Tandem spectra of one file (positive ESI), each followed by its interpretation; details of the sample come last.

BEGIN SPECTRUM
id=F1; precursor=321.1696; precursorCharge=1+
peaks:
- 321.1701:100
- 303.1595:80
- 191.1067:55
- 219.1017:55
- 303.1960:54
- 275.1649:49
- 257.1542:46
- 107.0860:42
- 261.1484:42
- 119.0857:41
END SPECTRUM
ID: Peaks explained: 303.1595 C18H23O4+, 219.1017 C13H15O3+, 191.1067 C12H15O2+. Likely formula C18H24O5 ([M+H]+, ion C18H25O5+). Estimated probability 0.85. RT = 9.0 min

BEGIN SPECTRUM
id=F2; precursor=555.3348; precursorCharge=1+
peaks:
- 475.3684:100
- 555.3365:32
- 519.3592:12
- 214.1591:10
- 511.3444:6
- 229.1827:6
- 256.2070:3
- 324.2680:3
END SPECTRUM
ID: Not annotated. RT = 9.0 min

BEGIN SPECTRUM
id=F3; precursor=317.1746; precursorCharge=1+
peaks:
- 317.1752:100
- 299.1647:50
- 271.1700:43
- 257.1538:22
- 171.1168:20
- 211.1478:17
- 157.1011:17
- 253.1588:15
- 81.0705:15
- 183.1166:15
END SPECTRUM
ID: Likely formula C19H24O4 ([M+H]+, ion C19H25O4+). Estimated probability 0.74. RT = 9.0 min

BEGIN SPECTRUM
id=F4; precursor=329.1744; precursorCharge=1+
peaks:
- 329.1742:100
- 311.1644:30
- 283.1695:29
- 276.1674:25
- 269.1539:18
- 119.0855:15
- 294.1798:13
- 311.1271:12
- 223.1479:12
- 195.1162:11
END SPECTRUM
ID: Assigned ions: 311.1644 C20H23O3+, 283.1695 C19H23O2+, 269.1539 C18H21O2+, 119.0855 C9H11+. Ion formula C20H25O4+; adduct and structure open. Estimated probability 1.00. RT = 9.0 min

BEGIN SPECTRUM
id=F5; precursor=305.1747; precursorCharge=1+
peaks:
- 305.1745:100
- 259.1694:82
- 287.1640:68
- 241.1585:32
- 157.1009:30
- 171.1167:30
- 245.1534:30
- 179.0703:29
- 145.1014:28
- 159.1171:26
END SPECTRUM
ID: Ion formula C18H25O4+; adduct and structure open. Estimated probability 1.00. RT = 9.0 min

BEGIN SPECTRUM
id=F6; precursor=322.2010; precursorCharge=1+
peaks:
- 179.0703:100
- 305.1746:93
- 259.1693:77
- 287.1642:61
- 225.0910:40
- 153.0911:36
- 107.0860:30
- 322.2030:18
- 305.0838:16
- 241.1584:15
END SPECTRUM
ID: Ion formula C18H28NO4+; adduct and structure open. Estimated probability 1.00. RT = 9.0 min

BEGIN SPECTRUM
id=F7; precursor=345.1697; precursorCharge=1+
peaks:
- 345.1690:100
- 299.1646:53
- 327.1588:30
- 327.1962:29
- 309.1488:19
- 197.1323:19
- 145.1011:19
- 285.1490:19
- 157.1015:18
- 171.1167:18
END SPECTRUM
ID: Fragments: 309.1488 C20H21O3+, 299.1646 C19H23O3+, 285.1490 C18H21O3+, 197.1323 C15H17+, 171.1167 C13H15+, 157.1015 C12H13+. Ion formula C20H25O5+; adduct and structure open. Estimated probability 1.00. RT = 9.1 min

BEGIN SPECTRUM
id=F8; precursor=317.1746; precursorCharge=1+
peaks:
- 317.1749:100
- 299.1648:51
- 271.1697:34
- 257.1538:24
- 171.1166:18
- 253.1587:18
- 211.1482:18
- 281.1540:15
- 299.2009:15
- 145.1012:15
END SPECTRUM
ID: Assigned ions: 299.1648 C19H23O3+, 271.1697 C18H23O2+, 257.1538 C17H21O2+. Ion formula C19H25O4+; adduct and structure open. Estimated probability 1.00. RT = 9.1 min

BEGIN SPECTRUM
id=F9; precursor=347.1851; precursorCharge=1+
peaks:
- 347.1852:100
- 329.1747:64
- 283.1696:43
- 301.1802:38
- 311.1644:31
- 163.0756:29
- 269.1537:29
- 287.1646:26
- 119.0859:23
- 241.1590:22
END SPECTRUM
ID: Main product ions: 329.1747 C20H25O4+, 311.1644 C20H23O3+, 301.1802 C19H25O3+, 283.1696 C19H23O2+. Ion formula C20H27O5+; adduct and structure open. Estimated probability 1.00. RT = 9.1 min

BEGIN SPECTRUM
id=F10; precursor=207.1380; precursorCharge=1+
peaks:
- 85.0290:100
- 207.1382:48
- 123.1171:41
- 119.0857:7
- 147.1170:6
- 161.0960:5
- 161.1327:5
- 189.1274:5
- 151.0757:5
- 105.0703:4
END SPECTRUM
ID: Fragment formulas: 123.1171 C9H15+, 85.0290 C4H5O2+. Ion formula C13H19O2+; adduct and structure open. Estimated probability 1.00. RT = 9.1 min

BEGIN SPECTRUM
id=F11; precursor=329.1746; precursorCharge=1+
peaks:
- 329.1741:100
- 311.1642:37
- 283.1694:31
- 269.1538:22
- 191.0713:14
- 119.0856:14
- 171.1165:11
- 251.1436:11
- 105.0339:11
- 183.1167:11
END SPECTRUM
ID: Main product ions: 311.1642 C20H23O3+, 283.1694 C19H23O2+. Ion formula C20H25O4+; adduct and structure open. Estimated probability 0.99. RT = 9.1 min

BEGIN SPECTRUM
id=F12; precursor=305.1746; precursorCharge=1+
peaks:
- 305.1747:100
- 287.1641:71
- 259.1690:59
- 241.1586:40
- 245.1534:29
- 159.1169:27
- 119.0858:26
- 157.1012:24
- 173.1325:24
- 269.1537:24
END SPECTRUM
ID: Ion formula C18H25O4+; adduct and structure open. Estimated probability 1.00. RT = 9.1 min

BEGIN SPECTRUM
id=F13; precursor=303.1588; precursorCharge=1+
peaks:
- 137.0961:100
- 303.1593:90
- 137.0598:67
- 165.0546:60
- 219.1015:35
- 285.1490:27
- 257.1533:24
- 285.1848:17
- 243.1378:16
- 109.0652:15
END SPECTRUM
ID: Assigned ions: 137.0961 C9H13O+, 137.0598 C8H9O2+. Ion formula C18H23O4+; adduct and structure open. Estimated probability 1.00. RT = 9.2 min

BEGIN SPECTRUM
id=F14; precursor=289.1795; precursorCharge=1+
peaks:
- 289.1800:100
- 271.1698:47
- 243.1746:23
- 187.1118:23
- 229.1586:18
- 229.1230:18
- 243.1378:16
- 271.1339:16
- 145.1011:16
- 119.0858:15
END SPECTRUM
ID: Ion formula C18H25O3+; adduct and structure open. Estimated probability 1.00. RT = 9.2 min

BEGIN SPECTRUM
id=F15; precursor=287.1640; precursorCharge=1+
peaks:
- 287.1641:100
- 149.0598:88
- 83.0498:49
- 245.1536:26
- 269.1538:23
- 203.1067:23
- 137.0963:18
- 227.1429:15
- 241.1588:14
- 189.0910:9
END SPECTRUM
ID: Ion formula C18H23O3+; adduct and structure open. Estimated probability 1.00. RT = 9.2 min

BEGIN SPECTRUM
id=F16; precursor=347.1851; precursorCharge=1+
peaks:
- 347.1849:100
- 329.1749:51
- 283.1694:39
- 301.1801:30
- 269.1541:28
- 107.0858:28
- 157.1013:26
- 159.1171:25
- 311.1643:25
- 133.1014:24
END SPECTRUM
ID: Ion formula C20H27O5+; adduct and structure open. Estimated probability 0.99. RT = 9.2 min

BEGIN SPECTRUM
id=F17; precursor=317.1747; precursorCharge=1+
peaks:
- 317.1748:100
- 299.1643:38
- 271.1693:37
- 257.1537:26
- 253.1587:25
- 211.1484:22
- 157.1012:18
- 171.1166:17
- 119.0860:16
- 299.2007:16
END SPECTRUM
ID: Ion formula C19H25O4+; adduct and structure open. Estimated probability 1.00. RT = 9.2 min

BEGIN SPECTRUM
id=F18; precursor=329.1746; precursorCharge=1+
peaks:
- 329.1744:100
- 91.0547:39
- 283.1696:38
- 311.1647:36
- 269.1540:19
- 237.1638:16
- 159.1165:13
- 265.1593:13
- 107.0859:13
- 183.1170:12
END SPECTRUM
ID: Fragments: 311.1647 C20H23O3+, 283.1696 C19H23O2+, 269.1540 C18H21O2+, 237.1638 C18H21+, 159.1165 C12H15+, 91.0547 C7H7+. Ion formula C20H25O4+; adduct and structure open. Estimated probability 1.00. RT = 9.3 min

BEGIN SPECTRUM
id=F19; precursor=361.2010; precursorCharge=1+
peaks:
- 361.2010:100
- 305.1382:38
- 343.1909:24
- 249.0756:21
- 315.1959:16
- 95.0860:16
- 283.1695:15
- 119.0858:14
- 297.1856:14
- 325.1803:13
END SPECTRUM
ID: Ion formula C21H29O5+; adduct and structure open. Estimated probability 0.99. RT = 9.3 min

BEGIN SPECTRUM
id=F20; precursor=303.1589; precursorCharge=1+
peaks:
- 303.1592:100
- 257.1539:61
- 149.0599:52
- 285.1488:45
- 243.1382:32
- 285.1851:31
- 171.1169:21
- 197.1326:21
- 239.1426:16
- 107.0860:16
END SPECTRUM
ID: Peaks explained: 285.1488 C18H21O3+, 257.1539 C17H21O2+, 149.0599 C9H9O2+. Ion formula C18H23O4+; adduct and structure open. Estimated probability 1.00. RT = 9.3 min

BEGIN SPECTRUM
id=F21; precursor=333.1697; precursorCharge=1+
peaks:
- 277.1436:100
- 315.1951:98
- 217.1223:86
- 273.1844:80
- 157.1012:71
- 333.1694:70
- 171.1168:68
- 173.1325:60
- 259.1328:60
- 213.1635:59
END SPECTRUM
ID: Assigned ions: 277.1436 C16H21O4+, 217.1223 C14H17O2+, 157.1012 C12H13+. Ion formula C19H25O5+; adduct and structure open. Estimated probability 0.99. RT = 9.3 min

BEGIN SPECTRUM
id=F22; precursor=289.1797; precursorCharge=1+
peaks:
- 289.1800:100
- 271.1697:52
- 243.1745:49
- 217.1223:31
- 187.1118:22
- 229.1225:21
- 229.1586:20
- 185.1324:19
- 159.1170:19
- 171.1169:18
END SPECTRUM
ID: Fragments: 271.1697 C18H23O2+, 243.1745 C17H23O+, 217.1223 C14H17O2+, 187.1118 C13H15O+. Ion formula C18H25O3+; adduct and structure open. Estimated probability 0.98. RT = 9.3 min

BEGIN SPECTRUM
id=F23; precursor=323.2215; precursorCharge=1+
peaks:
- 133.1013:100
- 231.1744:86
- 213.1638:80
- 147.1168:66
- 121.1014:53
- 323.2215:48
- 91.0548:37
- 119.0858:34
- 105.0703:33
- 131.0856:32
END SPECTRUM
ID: Ion formula C19H31O4+; adduct and structure open. Estimated probability 1.00. RT = 9.3 min

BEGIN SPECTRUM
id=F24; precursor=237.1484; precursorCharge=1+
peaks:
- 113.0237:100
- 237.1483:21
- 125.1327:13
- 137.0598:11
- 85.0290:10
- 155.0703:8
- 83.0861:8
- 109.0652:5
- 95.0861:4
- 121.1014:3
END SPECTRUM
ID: Ion formula C14H21O3+; adduct and structure open. Estimated probability 1.00. RT = 9.3 min

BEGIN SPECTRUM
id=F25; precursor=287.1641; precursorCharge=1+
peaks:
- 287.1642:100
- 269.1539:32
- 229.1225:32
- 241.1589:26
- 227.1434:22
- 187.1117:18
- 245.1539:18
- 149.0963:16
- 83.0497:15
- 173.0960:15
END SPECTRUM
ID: Fragment formulas: 269.1539 C18H21O2+, 245.1539 C16H21O2+, 241.1589 C17H21O+, 229.1225 C15H17O2+, 227.1434 C16H19O+, 187.1117 C13H15O+. Ion formula C18H23O3+; adduct and structure open. Estimated probability 1.00. RT = 9.4 min

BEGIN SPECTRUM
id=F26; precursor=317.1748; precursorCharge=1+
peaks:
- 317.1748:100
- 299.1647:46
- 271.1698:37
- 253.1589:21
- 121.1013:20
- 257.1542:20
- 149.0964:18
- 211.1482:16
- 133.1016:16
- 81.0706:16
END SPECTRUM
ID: Fragment formulas: 299.1647 C19H23O3+, 271.1698 C18H23O2+, 253.1589 C18H21O+. Ion formula C19H25O4+; adduct and structure open. Estimated probability 1.00. RT = 9.4 min

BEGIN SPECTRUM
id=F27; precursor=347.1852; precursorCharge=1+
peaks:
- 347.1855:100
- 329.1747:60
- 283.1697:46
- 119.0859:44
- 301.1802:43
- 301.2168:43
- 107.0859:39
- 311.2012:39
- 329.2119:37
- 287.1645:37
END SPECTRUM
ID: Ion formula C20H27O5+; adduct and structure open. Estimated probability 0.99. RT = 9.4 min

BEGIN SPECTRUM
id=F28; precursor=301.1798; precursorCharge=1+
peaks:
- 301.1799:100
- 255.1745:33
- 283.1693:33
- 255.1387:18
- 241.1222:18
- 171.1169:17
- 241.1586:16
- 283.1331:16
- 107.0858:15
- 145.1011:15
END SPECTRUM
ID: Ion formula C19H25O3+; adduct and structure open. Estimated probability 1.00. RT = 9.4 min

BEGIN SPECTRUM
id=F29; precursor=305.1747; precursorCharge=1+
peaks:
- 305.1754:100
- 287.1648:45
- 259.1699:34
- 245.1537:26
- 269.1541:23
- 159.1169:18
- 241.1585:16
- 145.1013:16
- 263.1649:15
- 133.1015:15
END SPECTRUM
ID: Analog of parthenolide (C=C1C(=O)OC2C1CCC(C)=CCCC1(C)OC21); mass difference +56.0262, +C3H4O. Likely C18H24O4, observed as [M+H]+. The link is tentative. RT = 9.4 min

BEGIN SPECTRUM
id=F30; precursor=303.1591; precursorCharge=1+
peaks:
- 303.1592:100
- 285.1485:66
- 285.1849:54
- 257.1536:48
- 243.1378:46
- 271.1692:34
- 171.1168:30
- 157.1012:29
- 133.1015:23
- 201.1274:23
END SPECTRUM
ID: Fragments: 285.1485 C18H21O3+, 257.1536 C17H21O2+. Ion formula C18H23O4+; adduct and structure open. Estimated probability 1.00. RT = 9.4 min

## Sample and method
Source given for the study: environmental samples
Acquired on: Q Exactive
Preparation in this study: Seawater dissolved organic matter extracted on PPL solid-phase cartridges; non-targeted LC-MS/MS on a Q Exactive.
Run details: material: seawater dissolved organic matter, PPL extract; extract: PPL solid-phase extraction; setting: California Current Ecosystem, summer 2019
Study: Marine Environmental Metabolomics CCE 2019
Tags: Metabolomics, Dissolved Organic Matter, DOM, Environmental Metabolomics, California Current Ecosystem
